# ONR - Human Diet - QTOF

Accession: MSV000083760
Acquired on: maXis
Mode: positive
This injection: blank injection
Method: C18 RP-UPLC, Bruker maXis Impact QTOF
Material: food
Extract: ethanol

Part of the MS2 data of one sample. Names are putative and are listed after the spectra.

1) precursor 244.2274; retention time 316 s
m/z 226.216 ... 100 (C14H28NO+ (loss of H2O)), 100.076 ... 31 (C5H10NO+), 244.227 ... 28 (C14H30NO2+ precursor), 227.222 ... 21, 228.231 ... 14, 88.076 ... 7 (C4H10NO+), 74.060 ... 7 (C3H8NO+), 86.061 ... 7 (C4H8NO+), 128.984 ... 6, 70.065 ... 5 (C4H8N+).
2) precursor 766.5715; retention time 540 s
m/z 184.073 ... 100 (C5H15NO4P+), 185.076 ... 17, 186.077 ... 10, 763.595 ... 2.
3) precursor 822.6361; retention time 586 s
m/z 184.073 ... 100 (C5H15NO4P+), 822.629 ... 10 (C48H89NO7P+ precursor), 185.077 ... 7, 760.538 ... 5, 820.617 ... 3, 759.531 ... 3, 683.601 ... 3, 819.613 ... 2, 125.000 ... 2, 766.578 ... 2.
4) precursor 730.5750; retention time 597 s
m/z 184.073 ... 100 (C5H15NO4P+), 339.289 ... 44 (C21H39O3+), 340.292 ... 10, 392.292 ... 6 (C20H43NO4P+), 185.077 ... 4, 307.299 ... 4, 589.559 ... 3, 367.321 ... 3, 294.318 ... 2, 308.297 ... 2.
5) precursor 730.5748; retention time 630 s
m/z 184.073 ... 100 (C5H15NO4P+), 339.289 ... 83 (C21H39O3+), 340.293 ... 19, 392.293 ... 15 (C20H43NO4P+), 185.077 ... 7, 589.555 ... 6 (C39H73O3+), 308.301 ... 6, 294.317 ... 5 (C20H40N+), 307.301 ... 5 (C21H39O+), 393.294 ... 4.
6) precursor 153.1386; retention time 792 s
m/z 153.139 ... 100 (C9H17N2+ precursor), 125.107 ... 16 (C7H13N2+ (loss of C2H4)), 111.092 ... 7 (C6H11N2+ (loss of C3H6)), 151.122 ... 7, 98.084 ... 7, 136.090 ... 6, 109.077 ... 5 (C6H9N2+ (loss of C3H8)).

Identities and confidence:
1 (244.2274): Ion C14H30NO2+, likely [M+H]+ of C14H29NO2; structure open.
2 (766.5715): Lipid: PC O-36:5 (C44H80NO7P, [M+H]+).
3 (822.6361): [M+H]+ of PC O-40:5, C48H88NO7P (rule-based lipid annotation). Sum composition; the individual chains are not resolved.
4 (730.5750): Ion formula C41H81NO7P+; adduct and structure open. Confidence 1.00.
5 (730.5748): Ion formula C41H81NO7P+; adduct and structure open.
6 (153.1386): Ion formula C9H17N2+; adduct and structure open.
